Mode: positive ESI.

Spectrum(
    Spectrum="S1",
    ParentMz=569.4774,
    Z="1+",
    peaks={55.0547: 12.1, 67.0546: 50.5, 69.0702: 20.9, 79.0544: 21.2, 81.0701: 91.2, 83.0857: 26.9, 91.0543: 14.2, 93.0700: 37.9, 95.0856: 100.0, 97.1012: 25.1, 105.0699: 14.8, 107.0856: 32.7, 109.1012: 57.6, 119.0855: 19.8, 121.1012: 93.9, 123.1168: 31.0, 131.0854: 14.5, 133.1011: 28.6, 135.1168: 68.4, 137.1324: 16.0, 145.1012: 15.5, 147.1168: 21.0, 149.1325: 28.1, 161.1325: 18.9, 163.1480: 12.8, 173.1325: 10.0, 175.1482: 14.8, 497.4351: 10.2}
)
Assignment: Ion C34H65O6+; neutral C34H64O6, RDBE 3; structure open. Retention time: 281 s.
Peaks:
55.0547 = C4H7+
67.0546 = C5H7+
69.0702 = C5H9+
79.0544 = C6H7+
81.0701 = C6H9+
83.0857 = C6H11+
91.0543 = C7H7+
93.0700 = C7H9+
95.0856 = C7H11+
97.1012 = C7H13+
105.0699 = C8H9+
107.0856 = C8H11+
109.1012 = C8H13+
119.0855 = C9H11+
123.1168 = C9H15+
131.0854 = C10H11+
137.1324 = C10H17+
147.1168 = C11H15+
149.1325 = C11H17+
161.1325 = C12H17+
163.1480 = C12H19+
173.1325 = C13H17+
175.1482 = C13H19+
497.4351 = C34H57O2+ (H8O4 lost)

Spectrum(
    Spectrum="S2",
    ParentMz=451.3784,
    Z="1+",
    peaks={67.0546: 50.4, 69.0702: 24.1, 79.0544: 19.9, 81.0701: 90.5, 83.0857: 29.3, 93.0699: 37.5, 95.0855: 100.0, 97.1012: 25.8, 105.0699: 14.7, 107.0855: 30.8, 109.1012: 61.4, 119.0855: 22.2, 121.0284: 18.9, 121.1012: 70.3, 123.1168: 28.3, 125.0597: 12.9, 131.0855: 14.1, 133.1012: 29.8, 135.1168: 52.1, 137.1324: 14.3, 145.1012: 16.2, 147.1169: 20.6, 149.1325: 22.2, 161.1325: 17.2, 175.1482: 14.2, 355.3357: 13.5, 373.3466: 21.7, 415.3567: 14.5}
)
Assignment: The ion is C28H51O4+. Estimated probability 0.99. Retention time: 305 s.
Peaks:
67.0546 = C5H7+
69.0702 = C5H9+
79.0544 = C6H7+
81.0701 = C6H9+
83.0857 = C6H11+
93.0699 = C7H9+
95.0855 = C7H11+
97.1012 = C7H13+
105.0699 = C8H9+
107.0855 = C8H11+
109.1012 = C8H13+
119.0855 = C9H11+
121.0284 = C7H5O2+
123.1168 = C9H15+
125.0597 = C7H9O2+
131.0855 = C10H11+
137.1324 = C10H17+
147.1169 = C11H15+
149.1325 = C11H17+
161.1325 = C12H17+
175.1482 = C13H19+
355.3357 = C26H43+ (C2H8O4 lost)
373.3466 = C26H45O+ (C2H6O3 lost)
415.3567 = C28H47O2+ (2 H2O lost)

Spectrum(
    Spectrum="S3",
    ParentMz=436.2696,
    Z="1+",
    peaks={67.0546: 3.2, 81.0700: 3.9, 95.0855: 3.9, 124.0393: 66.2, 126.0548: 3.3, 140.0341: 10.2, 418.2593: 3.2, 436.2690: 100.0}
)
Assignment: Ion formula probably C24H38NO6+. Another ion of the same compound would help confirm this. Estimated probability 0.70. Retention time: 278 s.
Peaks:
67.0546 = C5H7+
81.0700 = C6H9+
95.0855 = C7H11+
124.0393 = C6H6NO2+
126.0548 = C6H8NO2+
140.0341 = C6H6NO3+
418.2593 = C24H36NO5+ (H2O lost)
436.2690 = C24H38NO6+ (precursor)

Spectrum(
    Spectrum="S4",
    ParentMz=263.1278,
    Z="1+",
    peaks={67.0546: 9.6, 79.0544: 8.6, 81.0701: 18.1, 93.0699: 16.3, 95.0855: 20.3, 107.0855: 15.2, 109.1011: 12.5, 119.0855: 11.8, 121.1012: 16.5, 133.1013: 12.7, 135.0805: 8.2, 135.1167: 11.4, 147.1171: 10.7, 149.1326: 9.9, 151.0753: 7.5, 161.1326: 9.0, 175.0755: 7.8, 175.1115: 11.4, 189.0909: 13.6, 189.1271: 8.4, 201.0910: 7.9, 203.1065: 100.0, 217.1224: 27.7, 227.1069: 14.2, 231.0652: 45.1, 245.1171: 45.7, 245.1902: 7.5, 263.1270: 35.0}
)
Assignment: The ion is C15H19O4+. Estimated probability 1.00. Retention time: 277 s.
Peaks:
67.0546 = C5H7+
79.0544 = C6H7+
81.0701 = C6H9+
93.0699 = C7H9+
95.0855 = C7H11+
107.0855 = C8H11+
109.1011 = C8H13+
119.0855 = C9H11+
135.0805 = C9H11O+
147.1171 = C11H15+
149.1326 = C11H17+
151.0753 = C9H11O2+
161.1326 = C12H17+
175.0755 = C11H11O2+ (C4H8O2 lost)
175.1115 = C12H15O+ (C3H4O3 lost)
189.0909 = C12H13O2+ (C3H6O2 lost)
189.1271 = C13H17O+ (C2H2O3 lost)
201.0910 = C13H13O2+ (C2H6O2 lost)
203.1065 = C13H15O2+ (C2H4O2 lost)
217.1224 = C14H17O2+ (CH2O2 lost)
227.1069 = C15H15O2+ (2 H2O lost)
245.1171 = C15H17O3+ (H2O lost)
263.1270 = C15H19O4+ (precursor)

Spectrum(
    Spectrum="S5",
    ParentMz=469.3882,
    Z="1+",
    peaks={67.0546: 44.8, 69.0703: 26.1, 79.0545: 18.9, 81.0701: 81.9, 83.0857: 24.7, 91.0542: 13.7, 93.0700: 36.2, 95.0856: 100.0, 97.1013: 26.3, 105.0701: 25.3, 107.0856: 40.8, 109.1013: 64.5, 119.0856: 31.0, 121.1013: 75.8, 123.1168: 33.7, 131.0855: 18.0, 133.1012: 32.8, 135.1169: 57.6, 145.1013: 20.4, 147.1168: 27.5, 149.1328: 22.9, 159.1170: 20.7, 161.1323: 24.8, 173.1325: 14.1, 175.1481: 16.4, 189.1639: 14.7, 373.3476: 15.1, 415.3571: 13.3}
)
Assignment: The ion is C28H53O5+. Another ion of the same compound would help confirm this. Estimated probability 0.92. Retention time: 307 s.
Peaks:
67.0546 = C5H7+
69.0703 = C5H9+
79.0545 = C6H7+
81.0701 = C6H9+
83.0857 = C6H11+
91.0542 = C7H7+
93.0700 = C7H9+
95.0856 = C7H11+
97.1013 = C7H13+
105.0701 = C8H9+
107.0856 = C8H11+
109.1013 = C8H13+
119.0856 = C9H11+
123.1168 = C9H15+
131.0855 = C10H11+
147.1168 = C11H15+
149.1328 = C11H17+
161.1323 = C12H17+
173.1325 = C13H17+
175.1481 = C13H19+
189.1639 = C14H21+
373.3476 = C26H45O+ (C2H8O4 lost)
415.3571 = C28H47O2+ (3 H2O lost)

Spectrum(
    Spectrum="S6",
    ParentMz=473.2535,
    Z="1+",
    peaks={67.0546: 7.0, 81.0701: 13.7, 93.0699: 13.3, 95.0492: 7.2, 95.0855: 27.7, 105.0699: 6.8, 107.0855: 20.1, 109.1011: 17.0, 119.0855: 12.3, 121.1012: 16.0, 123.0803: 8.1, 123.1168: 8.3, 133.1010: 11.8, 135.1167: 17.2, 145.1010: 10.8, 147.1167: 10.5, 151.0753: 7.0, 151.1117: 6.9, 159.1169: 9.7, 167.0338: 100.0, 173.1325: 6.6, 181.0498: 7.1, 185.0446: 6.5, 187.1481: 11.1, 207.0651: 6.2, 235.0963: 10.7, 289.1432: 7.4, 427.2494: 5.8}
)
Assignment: The ion is C27H37O7+. Class: Prenol lipids. Estimated probability 1.00. Retention time: 289 s.
Peaks:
67.0546 = C5H7+
81.0701 = C6H9+
93.0699 = C7H9+
95.0492 = C6H7O+
95.0855 = C7H11+
105.0699 = C8H9+
107.0855 = C8H11+
109.1011 = C8H13+
119.0855 = C9H11+
123.0803 = C8H11O+
123.1168 = C9H15+
147.1167 = C11H15+
151.0753 = C9H11O2+
151.1117 = C10H15O+
167.0338 = C8H7O4+
173.1325 = C13H17+
181.0498 = C9H9O4+
185.0446 = C8H9O5+
187.1481 = C14H19+
207.0651 = C11H11O4+
235.0963 = C13H15O4+
289.1432 = C17H21O4+

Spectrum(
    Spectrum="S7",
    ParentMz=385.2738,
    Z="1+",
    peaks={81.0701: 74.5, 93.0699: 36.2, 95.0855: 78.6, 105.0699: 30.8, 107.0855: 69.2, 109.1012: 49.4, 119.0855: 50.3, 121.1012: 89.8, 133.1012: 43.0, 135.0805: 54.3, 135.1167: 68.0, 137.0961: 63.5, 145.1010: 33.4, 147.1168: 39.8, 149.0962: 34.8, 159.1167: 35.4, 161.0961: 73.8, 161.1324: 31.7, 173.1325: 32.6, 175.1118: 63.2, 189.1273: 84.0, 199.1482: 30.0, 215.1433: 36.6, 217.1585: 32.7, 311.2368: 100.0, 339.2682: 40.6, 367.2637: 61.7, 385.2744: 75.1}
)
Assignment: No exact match. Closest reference: a known compound, CC(C(=O)O)C1CCC2(C)C3C(=O)C=C4C(CCC(=O)C4(C)C)C3(C)CCC12C ([M+H]+ 401.2686), shifted by -15.9949 (-O). (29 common, 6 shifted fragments) Ion C25H37O3+, neutral C25H36O3. Likely change: one oxygen fewer (a deoxy form). Treat the relationship as a lead only. Retention time: 286 s.
Peaks:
81.0701 = C6H9+
93.0699 = C7H9+
95.0855 = C7H11+
105.0699 = C8H9+
107.0855 = C8H11+
109.1012 = C8H13+
119.0855 = C9H11+
135.0805 = C9H11O+
137.0961 = C9H13O+
147.1168 = C11H15+
149.0962 = C10H13O+
161.0961 = C11H13O+
161.1324 = C12H17+
173.1325 = C13H17+
175.1118 = C12H15O+
189.1273 = C13H17O+
199.1482 = C15H19+
215.1433 = C15H19O+
311.2368 = C22H31O+ (C3H6O2 lost)
339.2682 = C24H35O+ (CH2O2 lost)
367.2637 = C25H35O2+ (H2O lost)
385.2744 = C25H37O3+ (precursor)

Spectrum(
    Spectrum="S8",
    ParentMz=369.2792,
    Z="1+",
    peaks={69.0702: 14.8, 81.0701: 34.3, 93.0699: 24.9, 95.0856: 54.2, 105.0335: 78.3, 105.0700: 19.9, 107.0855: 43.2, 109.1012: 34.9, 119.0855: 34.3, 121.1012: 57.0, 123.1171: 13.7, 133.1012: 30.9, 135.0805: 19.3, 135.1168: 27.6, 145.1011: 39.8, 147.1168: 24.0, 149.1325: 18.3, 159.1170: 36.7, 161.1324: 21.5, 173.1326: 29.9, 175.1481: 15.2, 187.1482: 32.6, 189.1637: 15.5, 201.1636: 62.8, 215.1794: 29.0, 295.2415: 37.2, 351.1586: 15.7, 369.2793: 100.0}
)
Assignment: The ion is C25H37O2+. Estimated probability 1.00. Retention time: 278 s.
Peaks:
69.0702 = C5H9+
81.0701 = C6H9+
93.0699 = C7H9+
95.0856 = C7H11+
105.0335 = C7H5O+
105.0700 = C8H9+
107.0855 = C8H11+
109.1012 = C8H13+
119.0855 = C9H11+
123.1171 = C9H15+
135.0805 = C9H11O+
147.1168 = C11H15+
149.1325 = C11H17+
161.1324 = C12H17+
173.1326 = C13H17+
175.1481 = C13H19+
187.1482 = C14H19+
189.1637 = C14H21+
201.1636 = C15H21+
215.1794 = C16H23+
295.2415 = C22H31+ (C3H6O2 lost)
369.2793 = C25H37O2+ (precursor)

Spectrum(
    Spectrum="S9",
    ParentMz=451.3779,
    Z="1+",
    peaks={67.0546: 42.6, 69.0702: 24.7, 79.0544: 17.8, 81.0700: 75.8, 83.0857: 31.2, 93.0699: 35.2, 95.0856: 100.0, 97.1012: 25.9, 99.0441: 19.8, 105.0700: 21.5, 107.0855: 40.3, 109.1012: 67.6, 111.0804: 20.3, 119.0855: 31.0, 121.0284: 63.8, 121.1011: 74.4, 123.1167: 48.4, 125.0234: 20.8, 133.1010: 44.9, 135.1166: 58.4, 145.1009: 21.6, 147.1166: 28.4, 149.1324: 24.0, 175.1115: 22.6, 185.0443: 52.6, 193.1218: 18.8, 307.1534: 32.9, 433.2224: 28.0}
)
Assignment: The ion is C28H51O4+. Estimated probability 0.99. Retention time: 282 s.
Peaks:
67.0546 = C5H7+
69.0702 = C5H9+
79.0544 = C6H7+
81.0700 = C6H9+
83.0857 = C6H11+
93.0699 = C7H9+
95.0856 = C7H11+
97.1012 = C7H13+
99.0441 = C5H7O2+
105.0700 = C8H9+
107.0855 = C8H11+
109.1012 = C8H13+
111.0804 = C7H11O+
119.0855 = C9H11+
121.0284 = C7H5O2+
123.1167 = C9H15+
125.0234 = C6H5O3+
147.1166 = C11H15+
149.1324 = C11H17+
175.1115 = C12H15O+
193.1218 = C12H17O2+

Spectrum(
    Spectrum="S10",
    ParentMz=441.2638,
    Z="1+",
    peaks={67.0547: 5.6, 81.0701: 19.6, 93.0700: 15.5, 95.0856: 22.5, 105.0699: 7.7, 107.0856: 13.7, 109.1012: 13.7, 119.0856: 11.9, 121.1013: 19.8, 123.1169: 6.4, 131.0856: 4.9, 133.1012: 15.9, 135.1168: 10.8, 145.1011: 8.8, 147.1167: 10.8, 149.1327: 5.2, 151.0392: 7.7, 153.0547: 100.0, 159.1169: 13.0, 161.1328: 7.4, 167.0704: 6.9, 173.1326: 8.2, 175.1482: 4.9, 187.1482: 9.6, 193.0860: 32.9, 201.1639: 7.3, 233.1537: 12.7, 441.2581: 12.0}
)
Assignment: The ion is C27H37O5+. Estimated probability 0.99. Retention time: 308 s.
Peaks:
67.0547 = C5H7+
81.0701 = C6H9+
93.0700 = C7H9+
95.0856 = C7H11+
105.0699 = C8H9+
107.0856 = C8H11+
109.1012 = C8H13+
119.0856 = C9H11+
123.1169 = C9H15+
131.0856 = C10H11+
147.1167 = C11H15+
149.1327 = C11H17+
151.0392 = C8H7O3+
153.0547 = C8H9O3+
161.1328 = C12H17+
167.0704 = C9H11O3+
173.1326 = C13H17+
175.1482 = C13H19+
187.1482 = C14H19+
193.0860 = C11H13O3+
201.1639 = C15H21+
233.1537 = C15H21O2+

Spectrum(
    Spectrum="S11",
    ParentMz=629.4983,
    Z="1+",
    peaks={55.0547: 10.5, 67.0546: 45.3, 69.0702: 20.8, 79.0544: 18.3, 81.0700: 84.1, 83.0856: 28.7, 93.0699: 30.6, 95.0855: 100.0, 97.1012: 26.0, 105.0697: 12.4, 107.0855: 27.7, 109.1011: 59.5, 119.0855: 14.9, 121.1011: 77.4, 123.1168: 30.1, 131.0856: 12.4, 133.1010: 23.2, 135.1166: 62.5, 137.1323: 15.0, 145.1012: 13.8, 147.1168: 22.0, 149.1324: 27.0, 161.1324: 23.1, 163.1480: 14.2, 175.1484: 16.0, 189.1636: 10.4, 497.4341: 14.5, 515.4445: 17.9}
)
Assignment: The ion is C36H69O8+. Class: Fatty Acyls. Estimated probability 0.92. Retention time: 295 s.
Peaks:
55.0547 = C4H7+
67.0546 = C5H7+
69.0702 = C5H9+
79.0544 = C6H7+
81.0700 = C6H9+
83.0856 = C6H11+
93.0699 = C7H9+
95.0855 = C7H11+
97.1012 = C7H13+
105.0697 = C8H9+
107.0855 = C8H11+
109.1011 = C8H13+
119.0855 = C9H11+
123.1168 = C9H15+
131.0856 = C10H11+
137.1323 = C10H17+
147.1168 = C11H15+
149.1324 = C11H17+
161.1324 = C12H17+
163.1480 = C12H19+
175.1484 = C13H19+
189.1636 = C14H21+
497.4341 = C34H57O2+
515.4445 = C34H59O3+

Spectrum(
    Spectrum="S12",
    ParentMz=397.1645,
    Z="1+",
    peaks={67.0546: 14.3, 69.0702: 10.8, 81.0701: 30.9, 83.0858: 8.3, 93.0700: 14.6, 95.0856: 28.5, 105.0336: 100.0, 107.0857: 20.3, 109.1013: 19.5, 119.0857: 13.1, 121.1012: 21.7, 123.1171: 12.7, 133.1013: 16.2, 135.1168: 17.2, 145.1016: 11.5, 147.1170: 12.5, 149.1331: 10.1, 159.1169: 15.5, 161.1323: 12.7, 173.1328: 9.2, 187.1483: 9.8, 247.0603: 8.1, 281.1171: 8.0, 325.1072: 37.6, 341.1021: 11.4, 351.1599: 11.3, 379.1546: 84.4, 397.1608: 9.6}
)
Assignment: The ion is C23H25O6+. Estimated probability 0.98. Retention time: 300 s.
Peaks:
67.0546 = C5H7+
69.0702 = C5H9+
81.0701 = C6H9+
83.0858 = C6H11+
93.0700 = C7H9+
95.0856 = C7H11+
105.0336 = C7H5O+
107.0857 = C8H11+
109.1013 = C8H13+
119.0857 = C9H11+
123.1171 = C9H15+
147.1170 = C11H15+
149.1331 = C11H17+
161.1323 = C12H17+
173.1328 = C13H17+
187.1483 = C14H19+
247.0603 = C13H11O5+
281.1171 = C18H17O3+
325.1072 = C19H17O5+ (C4H8O lost)
341.1021 = C19H17O6+ (C4H8 lost)
351.1599 = C22H23O4+ (CH2O2 lost)
379.1546 = C23H23O5+ (H2O lost)
397.1608 = C23H25O6+ (precursor)

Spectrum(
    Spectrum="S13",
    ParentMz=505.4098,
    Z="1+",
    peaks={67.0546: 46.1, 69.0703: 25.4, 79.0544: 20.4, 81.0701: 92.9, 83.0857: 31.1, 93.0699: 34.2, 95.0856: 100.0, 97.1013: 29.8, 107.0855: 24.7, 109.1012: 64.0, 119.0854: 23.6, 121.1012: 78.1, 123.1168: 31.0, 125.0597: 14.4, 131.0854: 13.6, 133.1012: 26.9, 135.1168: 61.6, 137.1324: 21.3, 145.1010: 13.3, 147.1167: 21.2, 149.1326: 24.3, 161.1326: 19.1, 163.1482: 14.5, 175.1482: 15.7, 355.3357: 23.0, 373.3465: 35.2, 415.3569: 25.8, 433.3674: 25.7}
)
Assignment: Ion C28H57O7+, likely [M+H]+ of C28H56O7; structure open. Estimated probability 0.99. Retention time: 305 s.
Peaks:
67.0546 = C5H7+
69.0703 = C5H9+
79.0544 = C6H7+
81.0701 = C6H9+
83.0857 = C6H11+
93.0699 = C7H9+
95.0856 = C7H11+
97.1013 = C7H13+
107.0855 = C8H11+
109.1012 = C8H13+
119.0854 = C9H11+
123.1168 = C9H15+
125.0597 = C7H9O2+
131.0854 = C10H11+
137.1324 = C10H17+
147.1167 = C11H15+
149.1326 = C11H17+
161.1326 = C12H17+
163.1482 = C12H19+
175.1482 = C13H19+
355.3357 = C26H43+
373.3465 = C26H45O+
415.3569 = C28H47O2+ (H10O5 lost)
433.3674 = C28H49O3+ (H8O4 lost)

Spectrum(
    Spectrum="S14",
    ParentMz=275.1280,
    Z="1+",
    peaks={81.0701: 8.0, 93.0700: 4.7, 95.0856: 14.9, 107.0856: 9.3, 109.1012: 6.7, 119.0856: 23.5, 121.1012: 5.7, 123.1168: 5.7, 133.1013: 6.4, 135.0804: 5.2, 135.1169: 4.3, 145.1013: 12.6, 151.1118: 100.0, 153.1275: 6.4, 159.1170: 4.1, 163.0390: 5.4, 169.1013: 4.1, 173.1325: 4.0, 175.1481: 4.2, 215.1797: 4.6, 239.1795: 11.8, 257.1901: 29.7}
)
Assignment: The ion is C16H19O4+. Estimated probability 0.91. Retention time: 308 s.
Peaks:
81.0701 = C6H9+
93.0700 = C7H9+
95.0856 = C7H11+
107.0856 = C8H11+
109.1012 = C8H13+
119.0856 = C9H11+
123.1168 = C9H15+
135.0804 = C9H11O+
151.1118 = C10H15O+
163.0390 = C9H7O3+
169.1013 = C13H13+
173.1325 = C13H17+
175.1481 = C13H19+ (C3O4 lost)

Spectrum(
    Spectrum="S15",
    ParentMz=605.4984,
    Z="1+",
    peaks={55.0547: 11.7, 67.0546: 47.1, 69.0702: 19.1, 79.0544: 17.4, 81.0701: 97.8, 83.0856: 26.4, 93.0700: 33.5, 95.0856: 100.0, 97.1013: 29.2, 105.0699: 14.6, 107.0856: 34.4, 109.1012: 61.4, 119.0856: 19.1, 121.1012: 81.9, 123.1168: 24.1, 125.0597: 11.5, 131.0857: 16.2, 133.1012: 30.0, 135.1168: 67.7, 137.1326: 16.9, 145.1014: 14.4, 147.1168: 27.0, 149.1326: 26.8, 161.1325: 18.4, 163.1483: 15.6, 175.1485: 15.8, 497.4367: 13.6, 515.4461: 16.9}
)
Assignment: Ion C34H69O8+, likely [M+H]+ of C34H68O8; structure open. Estimated probability 0.93. Retention time: 291 s.
Peaks:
55.0547 = C4H7+
67.0546 = C5H7+
69.0702 = C5H9+
79.0544 = C6H7+
81.0701 = C6H9+
83.0856 = C6H11+
93.0700 = C7H9+
95.0856 = C7H11+
97.1013 = C7H13+
105.0699 = C8H9+
107.0856 = C8H11+
109.1012 = C8H13+
119.0856 = C9H11+
123.1168 = C9H15+
125.0597 = C7H9O2+
131.0857 = C10H11+
137.1326 = C10H17+
147.1168 = C11H15+
149.1326 = C11H17+
161.1325 = C12H17+
163.1483 = C12H19+
175.1485 = C13H19+
515.4461 = C34H59O3+ (H10O5 lost)

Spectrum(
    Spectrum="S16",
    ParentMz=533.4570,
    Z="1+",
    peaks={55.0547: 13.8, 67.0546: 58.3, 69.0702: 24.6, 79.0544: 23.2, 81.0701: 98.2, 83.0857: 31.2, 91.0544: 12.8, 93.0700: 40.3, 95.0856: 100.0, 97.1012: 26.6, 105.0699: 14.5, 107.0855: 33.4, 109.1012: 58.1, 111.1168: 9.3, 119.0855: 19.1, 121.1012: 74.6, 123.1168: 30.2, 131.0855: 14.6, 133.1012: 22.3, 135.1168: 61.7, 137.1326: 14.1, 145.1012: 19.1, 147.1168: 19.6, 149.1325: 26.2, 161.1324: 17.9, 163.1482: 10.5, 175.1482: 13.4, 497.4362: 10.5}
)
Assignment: Ion formula probably C34H61O4+. Estimated probability 0.58. Retention time: 280 s.
Peaks:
55.0547 = C4H7+
67.0546 = C5H7+
69.0702 = C5H9+
79.0544 = C6H7+
81.0701 = C6H9+
83.0857 = C6H11+
91.0544 = C7H7+
93.0700 = C7H9+
95.0856 = C7H11+
97.1012 = C7H13+
105.0699 = C8H9+
107.0855 = C8H11+
109.1012 = C8H13+
111.1168 = C8H15+
119.0855 = C9H11+
123.1168 = C9H15+
131.0855 = C10H11+
137.1326 = C10H17+
147.1168 = C11H15+
149.1325 = C11H17+
161.1324 = C12H17+
163.1482 = C12H19+
175.1482 = C13H19+
497.4362 = C34H57O2+ (2 H2O lost)

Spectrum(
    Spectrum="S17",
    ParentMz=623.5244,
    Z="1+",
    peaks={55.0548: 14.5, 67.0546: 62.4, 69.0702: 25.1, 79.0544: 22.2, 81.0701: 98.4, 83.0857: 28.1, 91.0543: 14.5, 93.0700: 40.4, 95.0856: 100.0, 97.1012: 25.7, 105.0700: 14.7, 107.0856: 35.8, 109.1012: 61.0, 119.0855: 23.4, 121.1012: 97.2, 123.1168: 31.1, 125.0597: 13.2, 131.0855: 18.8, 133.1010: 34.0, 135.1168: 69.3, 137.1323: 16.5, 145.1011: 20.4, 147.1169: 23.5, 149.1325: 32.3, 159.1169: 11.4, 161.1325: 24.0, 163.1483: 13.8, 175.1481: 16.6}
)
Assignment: Formula C38H70O6 ([M+H]+), rings plus double bonds: 4. No structure assigned. Retention time: 298 s.
Peaks:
55.0548 = C4H7+
67.0546 = C5H7+
69.0702 = C5H9+
79.0544 = C6H7+
81.0701 = C6H9+
83.0857 = C6H11+
91.0543 = C7H7+
93.0700 = C7H9+
95.0856 = C7H11+
97.1012 = C7H13+
105.0700 = C8H9+
107.0856 = C8H11+
109.1012 = C8H13+
119.0855 = C9H11+
123.1168 = C9H15+
125.0597 = C7H9O2+
131.0855 = C10H11+
137.1323 = C10H17+
147.1169 = C11H15+
149.1325 = C11H17+
161.1325 = C12H17+
163.1483 = C12H19+
175.1481 = C13H19+

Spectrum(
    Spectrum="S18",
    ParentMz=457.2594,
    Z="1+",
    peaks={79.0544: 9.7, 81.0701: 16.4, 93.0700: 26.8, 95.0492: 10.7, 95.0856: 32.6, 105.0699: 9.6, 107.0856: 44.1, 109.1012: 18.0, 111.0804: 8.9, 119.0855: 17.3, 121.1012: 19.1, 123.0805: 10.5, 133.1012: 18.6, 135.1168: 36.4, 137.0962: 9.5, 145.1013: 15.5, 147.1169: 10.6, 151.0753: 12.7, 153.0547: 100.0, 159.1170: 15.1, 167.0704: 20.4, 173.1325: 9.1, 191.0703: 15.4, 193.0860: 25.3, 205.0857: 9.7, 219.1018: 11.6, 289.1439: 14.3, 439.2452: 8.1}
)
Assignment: The ion is C27H37O6+. Estimated probability 0.98. Retention time: 303 s.
Peaks:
79.0544 = C6H7+
81.0701 = C6H9+
93.0700 = C7H9+
95.0492 = C6H7O+
95.0856 = C7H11+
105.0699 = C8H9+
107.0856 = C8H11+
109.1012 = C8H13+
111.0804 = C7H11O+
119.0855 = C9H11+
123.0805 = C8H11O+
137.0962 = C9H13O+
147.1169 = C11H15+
151.0753 = C9H11O2+
153.0547 = C8H9O3+
167.0704 = C9H11O3+
173.1325 = C13H17+
191.0703 = C11H11O3+
193.0860 = C11H13O3+
205.0857 = C12H13O3+
219.1018 = C13H15O3+
289.1439 = C17H21O4+

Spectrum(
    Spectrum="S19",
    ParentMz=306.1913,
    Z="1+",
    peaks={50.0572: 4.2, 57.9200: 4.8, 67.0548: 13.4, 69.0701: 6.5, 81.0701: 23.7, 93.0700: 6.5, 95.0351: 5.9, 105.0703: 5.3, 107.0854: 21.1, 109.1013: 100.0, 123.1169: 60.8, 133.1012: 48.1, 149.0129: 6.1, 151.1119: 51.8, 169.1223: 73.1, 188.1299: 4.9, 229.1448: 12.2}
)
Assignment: Ion C14H28NO6+, likely [M+NH4]+ of C14H24O6; structure open. Estimated probability 0.97. Retention time: 304 s.
Peaks:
67.0548 = C5H7+
69.0701 = C5H9+
81.0701 = C6H9+
93.0700 = C7H9+
105.0703 = C8H9+
107.0854 = C8H11+
109.1013 = C8H13+
123.1169 = C9H15+
151.1119 = C10H15O+
169.1223 = C10H17O2+

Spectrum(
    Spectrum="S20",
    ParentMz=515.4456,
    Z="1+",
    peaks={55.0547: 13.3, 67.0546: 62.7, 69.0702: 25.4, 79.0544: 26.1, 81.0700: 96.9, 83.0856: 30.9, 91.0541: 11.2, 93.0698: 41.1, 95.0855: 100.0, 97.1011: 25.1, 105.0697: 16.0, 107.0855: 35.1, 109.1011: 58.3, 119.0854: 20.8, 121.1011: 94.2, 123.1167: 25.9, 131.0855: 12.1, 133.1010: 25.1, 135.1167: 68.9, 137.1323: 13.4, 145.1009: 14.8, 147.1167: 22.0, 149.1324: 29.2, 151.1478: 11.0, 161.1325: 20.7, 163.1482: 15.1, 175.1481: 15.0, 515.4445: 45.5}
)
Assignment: Ion formula probably C34H59O3+. Estimated probability 0.78. Retention time: 297 s.
Peaks:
55.0547 = C4H7+
67.0546 = C5H7+
69.0702 = C5H9+
79.0544 = C6H7+
81.0700 = C6H9+
83.0856 = C6H11+
91.0541 = C7H7+
93.0698 = C7H9+
95.0855 = C7H11+
97.1011 = C7H13+
105.0697 = C8H9+
107.0855 = C8H11+
109.1011 = C8H13+
119.0854 = C9H11+
123.1167 = C9H15+
131.0855 = C10H11+
137.1323 = C10H17+
147.1167 = C11H15+
149.1324 = C11H17+
151.1478 = C11H19+
161.1325 = C12H17+
163.1482 = C12H19+
175.1481 = C13H19+
515.4445 = C34H59O3+ (precursor)

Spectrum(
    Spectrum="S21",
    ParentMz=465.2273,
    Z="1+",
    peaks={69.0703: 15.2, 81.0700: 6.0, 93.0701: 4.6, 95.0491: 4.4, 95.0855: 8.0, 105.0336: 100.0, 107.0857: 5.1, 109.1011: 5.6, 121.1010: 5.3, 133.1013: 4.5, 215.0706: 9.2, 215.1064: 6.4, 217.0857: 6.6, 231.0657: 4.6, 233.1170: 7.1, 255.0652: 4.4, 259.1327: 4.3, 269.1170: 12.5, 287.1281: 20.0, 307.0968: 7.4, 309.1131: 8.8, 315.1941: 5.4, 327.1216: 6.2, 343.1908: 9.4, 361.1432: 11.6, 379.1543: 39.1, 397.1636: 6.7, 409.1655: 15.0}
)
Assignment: The ion is C28H33O6+. Estimated probability 1.00. Retention time: 308 s.
Peaks:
69.0703 = C5H9+
81.0700 = C6H9+
93.0701 = C7H9+
95.0491 = C6H7O+
95.0855 = C7H11+
105.0336 = C7H5O+
107.0857 = C8H11+
109.1011 = C8H13+
215.0706 = C13H11O3+
215.1064 = C14H15O2+
217.0857 = C13H13O3+
231.0657 = C13H11O4+
233.1170 = C14H17O3+
255.0652 = C15H11O4+
259.1327 = C16H19O3+
269.1170 = C17H17O3+
287.1281 = C17H19O4+
307.0968 = C19H15O4+
309.1131 = C19H17O4+
327.1216 = C19H19O5+
343.1908 = C21H27O4+
361.1432 = C23H21O4+
379.1543 = C23H23O5+ (C5H10O lost)
397.1636 = C23H25O6+ (C5H8 lost)
409.1655 = C24H25O6+ (C4H8 lost)

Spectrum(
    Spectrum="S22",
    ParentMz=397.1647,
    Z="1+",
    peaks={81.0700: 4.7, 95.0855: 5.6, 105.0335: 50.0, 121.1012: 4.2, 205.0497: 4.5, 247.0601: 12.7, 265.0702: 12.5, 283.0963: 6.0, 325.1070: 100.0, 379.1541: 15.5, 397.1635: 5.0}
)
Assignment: The ion is C23H25O6+. Estimated probability 0.99. Retention time: 276 s.
Peaks:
81.0700 = C6H9+
95.0855 = C7H11+
105.0335 = C7H5O+
205.0497 = C11H9O4+
247.0601 = C13H11O5+
265.0702 = C13H13O6+
283.0963 = C17H15O4+
325.1070 = C19H17O5+ (C4H8O lost)
379.1541 = C23H23O5+ (H2O lost)
397.1635 = C23H25O6+ (precursor)

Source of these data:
Source given for the study: environmental samples
MS platform: Q Exactive
Sample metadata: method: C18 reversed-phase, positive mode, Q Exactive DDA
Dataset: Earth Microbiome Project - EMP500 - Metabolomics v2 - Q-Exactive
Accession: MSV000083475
